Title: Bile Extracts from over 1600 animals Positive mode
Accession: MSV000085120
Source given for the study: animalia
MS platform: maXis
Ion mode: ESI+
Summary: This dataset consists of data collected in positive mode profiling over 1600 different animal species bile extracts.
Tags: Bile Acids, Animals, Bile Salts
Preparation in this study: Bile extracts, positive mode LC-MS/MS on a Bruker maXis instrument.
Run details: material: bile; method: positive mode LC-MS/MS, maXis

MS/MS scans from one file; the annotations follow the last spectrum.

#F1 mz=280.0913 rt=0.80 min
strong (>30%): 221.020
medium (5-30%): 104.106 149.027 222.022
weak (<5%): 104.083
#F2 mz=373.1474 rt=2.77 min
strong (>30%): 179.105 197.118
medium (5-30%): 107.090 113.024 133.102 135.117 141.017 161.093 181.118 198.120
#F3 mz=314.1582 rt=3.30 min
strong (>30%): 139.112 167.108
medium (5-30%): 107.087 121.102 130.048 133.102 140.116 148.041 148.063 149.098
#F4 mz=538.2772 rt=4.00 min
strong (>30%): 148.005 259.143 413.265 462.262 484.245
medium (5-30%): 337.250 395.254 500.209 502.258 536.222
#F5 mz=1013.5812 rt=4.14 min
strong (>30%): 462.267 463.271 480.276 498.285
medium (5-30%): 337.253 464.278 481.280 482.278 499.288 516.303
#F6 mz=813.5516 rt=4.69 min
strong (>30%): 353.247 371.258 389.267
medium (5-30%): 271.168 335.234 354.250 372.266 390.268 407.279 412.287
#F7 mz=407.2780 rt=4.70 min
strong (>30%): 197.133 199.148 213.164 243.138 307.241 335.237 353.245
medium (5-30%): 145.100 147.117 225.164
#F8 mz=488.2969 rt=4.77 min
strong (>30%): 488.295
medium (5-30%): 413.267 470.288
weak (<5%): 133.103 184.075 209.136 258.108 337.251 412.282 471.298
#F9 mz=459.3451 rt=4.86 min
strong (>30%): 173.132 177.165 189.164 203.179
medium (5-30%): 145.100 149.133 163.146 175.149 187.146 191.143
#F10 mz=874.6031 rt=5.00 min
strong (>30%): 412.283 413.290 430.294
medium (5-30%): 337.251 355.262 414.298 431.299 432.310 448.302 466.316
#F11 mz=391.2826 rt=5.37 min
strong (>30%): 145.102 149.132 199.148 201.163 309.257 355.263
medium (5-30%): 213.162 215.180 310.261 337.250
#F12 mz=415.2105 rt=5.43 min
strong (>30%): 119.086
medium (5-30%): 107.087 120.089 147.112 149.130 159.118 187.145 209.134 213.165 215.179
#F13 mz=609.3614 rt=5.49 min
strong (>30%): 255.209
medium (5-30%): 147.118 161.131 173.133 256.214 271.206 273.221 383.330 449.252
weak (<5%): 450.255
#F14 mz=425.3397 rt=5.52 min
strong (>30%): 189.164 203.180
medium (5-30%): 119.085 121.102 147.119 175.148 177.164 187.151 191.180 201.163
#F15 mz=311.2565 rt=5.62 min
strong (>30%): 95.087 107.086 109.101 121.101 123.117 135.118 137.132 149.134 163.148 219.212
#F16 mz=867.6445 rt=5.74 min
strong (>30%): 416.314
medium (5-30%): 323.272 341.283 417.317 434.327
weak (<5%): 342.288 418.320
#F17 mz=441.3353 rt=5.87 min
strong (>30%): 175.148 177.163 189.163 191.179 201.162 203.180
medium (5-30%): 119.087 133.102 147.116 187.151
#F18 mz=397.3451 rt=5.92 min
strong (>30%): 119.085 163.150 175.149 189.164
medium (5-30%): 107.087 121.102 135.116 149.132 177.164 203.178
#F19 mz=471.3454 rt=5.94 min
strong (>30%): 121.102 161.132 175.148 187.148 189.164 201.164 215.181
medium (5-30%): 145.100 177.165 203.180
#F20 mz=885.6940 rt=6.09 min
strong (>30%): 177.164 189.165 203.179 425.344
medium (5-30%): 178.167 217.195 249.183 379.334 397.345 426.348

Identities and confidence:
F1 (280.0913): Glycero-3-phosphocholine, C[N+](C)(C)CCOP(=O)([O-])OCC(O)CO or a close isomer (C8H20NO6P, [M+Na]+).
Possible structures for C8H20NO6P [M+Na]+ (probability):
0.45 Glycero-3-phosphocholine, C[N+](C)(C)CCOP(=O)([O-])OCC(O)CO
0.55 none of these
F2 (373.1474): C17H25O9+; most likely C17H24O9 as [M+H]+. No structure assigned.
Possible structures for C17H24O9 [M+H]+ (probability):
0.16 CC1(C)CC(OC2OC(C(=O)O)C(O)C(O)C2O)CC2(C)OC(=O)C=C12 (in silico)
0.84 none of these
F3 (314.1582): The ion is C15H24NO6+.
F4 (538.2772): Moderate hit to Taurocholic acid, C1CC(C(C)CCC(O)=NCCS(=O)(=O)O)C2(C)C(O)CC3C(C(O)CC4CC(O)CCC43C)C12; C26H45NO7S as [M+Na]+. The formula is firmer than the structure. The spectrum does not separate it from CC(CCC(=O)NCCS(=O)(=O)O)C1C(O)CC2C3C(O)CC4CC(O)CCC4(C)C3CCC21C.
F5 (1013.5812): The ion is C52H89N2O13S2+. This ion alone may not settle the call.
F6 (813.5516): The ion is C48H77O10+.
F7 (407.2780): Putatively 3-alpha-7-beta-12-keto (C24H38O5, [M+H]+): CC(CCC(=O)O)C1CCC2C3C(O)CC4CC(O)CCC4(C)C3CC(=O)C12C
F8 (488.2969): glycocholic acid, CC(CCC(=O)NCC(=O)O)C1CCC2C3C(O)CC4CC(O)CCC4(C)C3CC(O)C12C or a close isomer (C26H43NO6, [M+Na]+).
Possible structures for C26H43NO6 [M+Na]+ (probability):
0.20 glycocholic acid, CC(CCC(=O)NCC(=O)O)C1CCC2C3C(O)CC4CC(O)CCC4(C)C3CC(O)C12C
0.09 CC(CCC(=O)NCC(=O)O)C1CCC2C3(O)CCC4CC(O)CCC4(C)C3CC(O)C12C
0.05 glycohyocholic acid, CC(CCC(=O)NCC(=O)O)C1CCC2C3C(O)C(O)C4CC(O)CCC4(C)C3CCC12C
0.04 CC(CCC(=O)NCC(=O)O)C1CCC2C3CC(O)C4CC(O)CCC4(C)C3CC(O)C12C
0.62 none of these
F9 (459.3451): C29H47O4+; most likely C29H46O4 as [M+H]+. No structure assigned.
F10 (874.6031): The ion is C50H84NO11+. This ion alone may not settle the call.
F11 (391.2826): Putatively 12-Ketolithocholic acid (C24H38O4, [M+H]+): CC(CCC(=O)O)C1CCC2C3CCC4CC(O)CCC4(C)C3CC(=O)C12C
F12 (415.2105): The ion is C24H31O6+.
F13 (609.3614): C33H53O10+; most likely C33H52O10 as [M+H]+. No structure assigned. Likely class: Steroids and steroid derivatives.
F14 (425.3397): The ion is C29H45O2+.
F15 (311.2565): The ion is C19H35O3+.
F16 (867.6445): The ion is C52H87N2O8+.
F17 (441.3353): The ion is C29H45O3+.
F18 (397.3451): The ion is C28H45O+.
F19 (471.3454): The ion is C30H47O4+.
F20 (885.6940): The ion is C58H93O6+.
